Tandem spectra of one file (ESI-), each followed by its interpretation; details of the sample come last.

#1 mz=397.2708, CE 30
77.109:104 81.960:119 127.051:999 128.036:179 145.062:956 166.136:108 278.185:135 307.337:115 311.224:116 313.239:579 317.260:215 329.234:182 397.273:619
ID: Ion C21H37N2O5-, likely [M-H]- of C21H38N2O5; structure open. Class: Carboxylic acids and derivatives. (p = 0.93). Retention time: 1.2 min.
Peak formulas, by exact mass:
- 127.051: C5H7N2O2-
- 128.036: C5H6NO3-
- 145.062: C5H9N2O3-
- 311.224: C18H31O4- (loss of C3H6N2O)
- 313.239: C18H33O4- (loss of C3H4N2O)
- 317.260: C20H33N2O- (loss of CH4O4)
- 329.234: C18H33O5- (loss of C3H4N2)
- 397.273: C21H37N2O5- (precursor)

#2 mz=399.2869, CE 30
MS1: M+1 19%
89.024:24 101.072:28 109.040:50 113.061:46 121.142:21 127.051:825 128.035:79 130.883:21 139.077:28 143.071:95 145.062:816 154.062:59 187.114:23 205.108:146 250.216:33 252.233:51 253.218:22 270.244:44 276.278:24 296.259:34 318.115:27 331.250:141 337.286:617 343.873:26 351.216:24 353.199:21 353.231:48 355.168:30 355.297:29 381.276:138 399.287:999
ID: Ion C21H39N2O5-, likely [M-H]- of C21H40N2O5; structure open. Class: Carboxylic acids and derivatives. (p = 0.99). Retention time: 0.9 min.
Peak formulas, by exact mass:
- 109.040: C5H5N2O-
- 113.061: C6H9O2-
- 127.051: C5H7N2O2-
- 128.035: C5H6NO3-
- 143.071: C7H11O3-
- 145.062: C5H9N2O3-
- 205.108: C9H17O5- (loss of C12H22N2)
- 252.233: C16H30NO- (loss of C5H9NO4)
- 270.244: C16H32NO2- (loss of C5H7NO3)
- 296.259: C18H34NO2- (loss of C3H5NO3)
- 331.250: C18H35O5- (loss of C3H4N2)
- 337.286: C20H37N2O2- (loss of CH2O3)
- 381.276: C21H37N2O4- (loss of H2O)
- 399.287: C21H39N2O5- (precursor)
Chance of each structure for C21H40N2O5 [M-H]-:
- NC(=O)CCC(NC(=O)CCCCCCCCCCCCCCCO)C(=O)O (in silico) (5%)
- CCCCCCCCC(O)CCCCCCC(=O)NC(CCC(N)=O)C(=O)O (in silico) (4%)
- CCCCCCC(O)CCCCCCCCC(=O)NC(CCC(N)=O)C(=O)O (in silico) (3%)
- not listed (88%)

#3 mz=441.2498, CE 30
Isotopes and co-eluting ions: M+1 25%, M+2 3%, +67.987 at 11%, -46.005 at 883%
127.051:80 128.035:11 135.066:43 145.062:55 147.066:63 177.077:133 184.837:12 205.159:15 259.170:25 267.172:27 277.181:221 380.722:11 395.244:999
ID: Ion formula C23H37O8-; adduct and structure open. Class: Fatty Acyls. (p = 1.00). Retention time: 1.1 min.
Peak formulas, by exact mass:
- 135.066: C5H11O4-
- 147.066: C6H11O4-
- 177.077: C7H13O5-
- 277.181: C17H25O3- (loss of C6H12O5)
- 395.244: C22H35O6- (loss of CH2O2)

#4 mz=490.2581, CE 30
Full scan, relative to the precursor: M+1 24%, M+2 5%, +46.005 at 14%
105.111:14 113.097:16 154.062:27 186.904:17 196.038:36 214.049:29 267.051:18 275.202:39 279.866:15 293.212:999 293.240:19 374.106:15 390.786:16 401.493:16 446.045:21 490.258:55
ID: Ion formula C23H41NO8P-; adduct and structure open. Class: Glycerophospholipids. (p = 0.99). Retention time: 1.0 min.
Peak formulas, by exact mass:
- 293.212: C18H29O3- (loss of C5H12NO5P)
- 490.258: C23H41NO8P- (precursor)

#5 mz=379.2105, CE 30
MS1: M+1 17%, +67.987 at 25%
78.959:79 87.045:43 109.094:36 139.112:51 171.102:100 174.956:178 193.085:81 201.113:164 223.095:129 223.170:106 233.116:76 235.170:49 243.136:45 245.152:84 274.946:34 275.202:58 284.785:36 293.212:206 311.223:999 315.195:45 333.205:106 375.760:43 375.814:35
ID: Ion formula C19H32NaO6-; adduct and structure open. This ion alone may not settle the call. (p = 0.98). Retention time: 1.2 min.
Peak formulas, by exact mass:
- 87.045: C4H7O2-
- 139.112: C9H15O-
- 171.102: C9H15O3-
- 193.085: C9H14NaO3- (loss of C10H18O3)
- 201.113: C10H17O4- (loss of C9H15NaO2)
- 223.095: C10H16NaO4- (loss of C9H16O2)
- 223.170: C14H23O2- (loss of C5H9NaO4)
- 233.116: C12H18NaO3- (loss of C7H14O3)
- 235.170: C15H23O2- (loss of C4H9NaO4)
- 243.136: C14H20NaO2- (loss of C5H12O4)
- 245.152: C14H22NaO2- (loss of C5H10O4)
- 275.202: C18H27O2- (loss of CH5NaO4)
- 293.212: C18H29O3- (loss of CH3NaO3)
- 311.223: C18H31O4- (loss of CHNaO2)
- 315.195: C18H28NaO3- (loss of CH2O2 + H2O)
- 333.205: C18H30NaO4- (loss of CH2O2)

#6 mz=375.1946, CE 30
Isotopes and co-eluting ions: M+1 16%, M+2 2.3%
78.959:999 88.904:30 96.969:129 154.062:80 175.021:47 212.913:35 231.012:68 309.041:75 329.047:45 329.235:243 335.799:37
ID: Ion C18H32O6P-, likely [M-H]- of C18H33O6P; structure open. (p = 0.91). Retention time: 1.0 min.
Peak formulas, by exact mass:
- 78.959: O3P-
- 96.969: H2O4P-

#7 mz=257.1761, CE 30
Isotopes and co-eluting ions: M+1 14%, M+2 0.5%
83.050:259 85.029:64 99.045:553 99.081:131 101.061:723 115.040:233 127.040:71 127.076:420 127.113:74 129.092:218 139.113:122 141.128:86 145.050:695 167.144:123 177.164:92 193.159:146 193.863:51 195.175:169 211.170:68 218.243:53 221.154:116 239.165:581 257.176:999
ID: Ion formula C14H25O4-; adduct and structure open. Class: Fatty Acyls. (p = 1.00). Retention time: 1.1 min.
Peak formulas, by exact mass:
- 83.050: C5H7O- (loss of C9H18O3)
- 85.029: C4H5O2- (loss of C10H20O2)
- 99.045: C5H7O2- (loss of C9H18O2)
- 99.081: C6H11O- (loss of C8H14O3)
- 101.061: C5H9O2- (loss of C9H16O2)
- 115.040: C5H7O3- (loss of C9H18O)
- 127.040: C6H7O3- (loss of C8H18O)
- 127.076: C7H11O2- (loss of C7H14O2)
- 127.113: C8H15O- (loss of C6H10O3)
- 129.092: C7H13O2- (loss of C7H12O2)
- 139.113: C9H15O- (loss of C5H10O3)
- 141.128: C9H17O- (loss of C5H8O3)
- 145.050: C6H9O4- (loss of C8H16)
- 167.144: C11H19O- (loss of C3H6O3)
- 177.164: C13H21- (loss of CH4O4)
- 193.159: C13H21O- (loss of CH2O2 + H2O)
- 195.175: C13H23O- (loss of CH2O3)
- 211.170: C13H23O2- (loss of CH2O2)
- 221.154: C14H21O2- (loss of 2 H2O)
- 239.165: C14H23O3- (loss of H2O)
- 257.176: C14H25O4- (precursor)

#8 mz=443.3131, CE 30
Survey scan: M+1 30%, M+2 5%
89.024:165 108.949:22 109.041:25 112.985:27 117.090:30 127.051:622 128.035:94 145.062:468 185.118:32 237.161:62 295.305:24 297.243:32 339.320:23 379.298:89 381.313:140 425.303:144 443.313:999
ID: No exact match. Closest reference: Gln-DCA, CC(CCC(=O)NC(CCC(N)=O)C(=O)O)C1CCC2C3CCC4CC(O)CCC4(C)C3CC(O)C12C ([M-H]- 519.3440), shifted by -76.0313 (-C6H4). That gives C23H44N2O6 ([M-H]-). The scaffold is a hypothesis. Retention time: 1.0 min.
Peak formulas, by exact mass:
- 109.041: C5H5N2O-
- 127.051: C5H7N2O2-
- 128.035: C5H6NO3-
- 145.062: C5H9N2O3-
- 297.243: C18H33O3- (loss of C5H10N2O3)
- 379.298: C22H39N2O3- (loss of CH2O2 + H2O)
- 381.313: C22H41N2O3- (loss of CH2O3)
- 425.303: C23H41N2O5- (loss of H2O)
- 443.313: C23H43N2O6- (precursor)

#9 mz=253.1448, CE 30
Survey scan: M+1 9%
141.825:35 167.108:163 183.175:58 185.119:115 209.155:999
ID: Ion C14H21O4-, likely [M-H]- of C14H22O4; structure open. (p = 0.98). Retention time: 1.0 min.
Peak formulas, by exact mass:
- 167.108: C10H15O2- (loss of C4H6O2)
- 185.119: C10H17O3- (loss of C4H4O)
- 209.155: C13H21O2- (loss of CO2)
Chance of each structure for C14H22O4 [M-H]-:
- C=C1C(=O)OC(CCCCCCCC)C1C(=O)O (34%)
- not listed (66%)

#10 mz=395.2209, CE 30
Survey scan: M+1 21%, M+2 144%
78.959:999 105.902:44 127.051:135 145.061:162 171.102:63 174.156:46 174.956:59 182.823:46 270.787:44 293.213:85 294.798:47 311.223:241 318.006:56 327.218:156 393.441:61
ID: Ion C18H36O7P-, likely [M-H]- of C18H37O7P; structure open. (p = 0.92). Retention time: 1.0 min.
Peak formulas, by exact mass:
- 78.959: O3P-
- 171.102: C9H15O3-
- 293.213: C18H29O3- (loss of H7O4P)
- 311.223: C18H31O4- (loss of H5O3P)
Chance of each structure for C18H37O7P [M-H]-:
- phosphonooxy-(10S)-hydroxyoctadecanoate, CCCCCCCCC(O)C(CCCCCCCC(=O)O)OP(=O)(O)O (39%)
- 9-hydroxy-10-phosphonooxyoctadecanoic acid, CCCCCCCCC(OP(=O)(O)O)C(O)CCCCCCCC(=O)O (6%)
- phosphono 12-hydroxyoctadecaneperoxoate, CCCCCCC(O)CCCCCCCCCCC(=O)OOP(=O)(O)O (3%)
- not listed (52%)

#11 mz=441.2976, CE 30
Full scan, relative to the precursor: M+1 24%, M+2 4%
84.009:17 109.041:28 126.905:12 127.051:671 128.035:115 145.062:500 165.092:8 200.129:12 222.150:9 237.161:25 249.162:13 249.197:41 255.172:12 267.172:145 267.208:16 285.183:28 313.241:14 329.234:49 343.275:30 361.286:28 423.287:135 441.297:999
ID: Ion C23H41N2O6-, likely [M-H]- of C23H42N2O6; structure open. Class: Carboxylic acids and derivatives. (p = 0.98). Retention time: 0.9 min.
Peak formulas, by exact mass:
- 109.041: C5H5N2O-
- 127.051: C5H7N2O2-
- 128.035: C5H6NO3-
- 145.062: C5H9N2O3-
- 249.197: C15H25N2O- (loss of C8H16O5)
- 267.172: C14H23N2O3- (loss of C9H18O3)
- 285.183: C14H25N2O4- (loss of C9H16O2)
- 329.234: C18H33O5- (loss of C5H8N2O)
- 343.275: C22H35N2O- (loss of CH6O5)
- 361.286: C22H37N2O2- (loss of CH4O4)
- 423.287: C23H39N2O5- (loss of H2O)
- 441.297: C23H41N2O6- (precursor)

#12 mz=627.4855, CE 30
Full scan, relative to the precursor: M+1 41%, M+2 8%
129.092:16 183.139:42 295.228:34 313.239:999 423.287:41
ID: Ion formula C36H67O8-; adduct and structure open. (p = 0.99). Retention time: 1.3 min.
Peak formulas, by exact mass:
- 183.139: C11H19O2-
- 313.239: C18H33O4-

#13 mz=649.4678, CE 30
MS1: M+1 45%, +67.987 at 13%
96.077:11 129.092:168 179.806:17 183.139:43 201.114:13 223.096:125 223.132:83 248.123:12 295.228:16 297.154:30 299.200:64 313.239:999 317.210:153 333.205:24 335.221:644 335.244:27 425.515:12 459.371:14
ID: Ion formula C36H66NaO8-; adduct and structure open. This ion alone may not settle the call. (p = 0.97). Retention time: 1.4 min.
Peak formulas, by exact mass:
- 129.092: C7H13O2-
- 183.139: C11H19O2-
- 223.096: C10H16NaO4-
- 223.132: C11H20NaO3-
- 299.200: C18H28NaO2-
- 313.239: C18H33O4-
- 317.210: C18H30NaO3-
- 335.221: C18H32NaO4-

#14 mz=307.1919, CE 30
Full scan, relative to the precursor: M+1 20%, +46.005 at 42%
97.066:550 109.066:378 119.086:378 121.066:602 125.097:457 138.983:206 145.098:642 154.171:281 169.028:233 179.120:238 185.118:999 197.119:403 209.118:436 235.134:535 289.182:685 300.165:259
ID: Ion C18H27O4-, likely [M-H]- of C18H28O4; structure open. (p = 0.91). Retention time: 0.9 min.
Peak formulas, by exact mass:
- 97.066: C6H9O-
- 109.066: C7H9O- (loss of C11H18O3)
- 119.086: C9H11- (loss of C9H16O4)
- 121.066: C8H9O- (loss of C10H18O3)
- 125.097: C8H13O- (loss of C10H14O3)
- 185.118: C10H17O3- (loss of C8H10O)
- 197.119: C11H17O3- (loss of C7H10O)
- 209.118: C12H17O3- (loss of C6H10O)
- 235.134: C14H19O3- (loss of C4H8O)
- 289.182: C18H25O3- (loss of H2O)
Chance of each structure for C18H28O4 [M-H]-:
- CC=C1C(=O)C=CC1CCC(O)CCCCCCCC(=O)O (16%)
- not listed (84%)

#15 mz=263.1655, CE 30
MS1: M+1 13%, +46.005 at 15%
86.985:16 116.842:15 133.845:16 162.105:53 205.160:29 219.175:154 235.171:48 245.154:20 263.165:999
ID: Ion C16H23O3-, likely [M-H]- of C16H24O3; structure open. (p = 0.95). Retention time: 1.3 min.
Peak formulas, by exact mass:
- 162.105: C11H14O-•
- 205.160: C14H21O- (loss of C2H2O2)
- 219.175: C15H23O- (loss of CO2)
- 235.171: C15H23O2- (loss of CO)
- 245.154: C16H21O2- (loss of H2O)
- 263.165: C16H23O3- (precursor)
Chance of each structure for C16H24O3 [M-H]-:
- 2-(3,5-ditert-butyl-4-hydroxyphenyl)acetic acid, CC(C)(C)c1cc(CC(=O)O)cc(C(C)(C)C)c1O (19%)
- not listed (81%)

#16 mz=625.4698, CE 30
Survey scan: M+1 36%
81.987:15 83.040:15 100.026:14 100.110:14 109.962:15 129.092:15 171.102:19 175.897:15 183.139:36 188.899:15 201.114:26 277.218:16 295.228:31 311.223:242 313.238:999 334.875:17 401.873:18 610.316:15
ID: The ion is best explained as C36H65O8-. Retention time: 1.3 min.
Peak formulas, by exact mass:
- 311.223: C18H31O4-
- 313.238: C18H33O4-

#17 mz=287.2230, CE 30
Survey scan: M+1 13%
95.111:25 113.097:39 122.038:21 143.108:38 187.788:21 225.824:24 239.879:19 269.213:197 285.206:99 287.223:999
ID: Ion formula C16H31O4-; adduct and structure open. Class: Fatty Acyls. (p = 1.00). Retention time: 1.2 min.
Peak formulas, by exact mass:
- 113.097: C7H13O- (loss of C9H18O3)
- 143.108: C8H15O2- (loss of C8H16O2)
- 269.213: C16H29O3- (loss of H2O)
- 287.223: C16H31O4- (precursor)

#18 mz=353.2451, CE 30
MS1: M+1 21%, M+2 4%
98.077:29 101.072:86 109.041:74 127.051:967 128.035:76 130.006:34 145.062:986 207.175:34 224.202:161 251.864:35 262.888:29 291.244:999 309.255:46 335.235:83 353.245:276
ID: Ion formula C19H33N2O4-; adduct and structure open. Class: Carboxylic acids and derivatives. Possibly formed in the source. (p = 1.00). Retention time: 1.3 min.
Peak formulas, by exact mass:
- 101.072: C4H9N2O-
- 109.041: C5H5N2O-
- 127.051: C5H7N2O2-
- 128.035: C5H6NO3-
- 145.062: C5H9N2O3-
- 224.202: C14H26NO- (loss of C5H7NO3)
- 291.244: C18H31N2O- (loss of CH2O3)
- 309.255: C18H33N2O2- (loss of CO2)
- 335.235: C19H31N2O3- (loss of H2O)
- 353.245: C19H33N2O4- (precursor)

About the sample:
Organism: Helicoverpa armigera
Mass spectrometer: Thermo Fusion Tribrid Orbitrap
Preparation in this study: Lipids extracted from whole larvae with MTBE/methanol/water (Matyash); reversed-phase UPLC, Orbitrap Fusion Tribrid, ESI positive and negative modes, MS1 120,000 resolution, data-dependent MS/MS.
Treatment: artificial diet (control)
Medium: artificial diet
Time: mid response (12-24 h)
Material: whole larvae
Method: negative mode
Study: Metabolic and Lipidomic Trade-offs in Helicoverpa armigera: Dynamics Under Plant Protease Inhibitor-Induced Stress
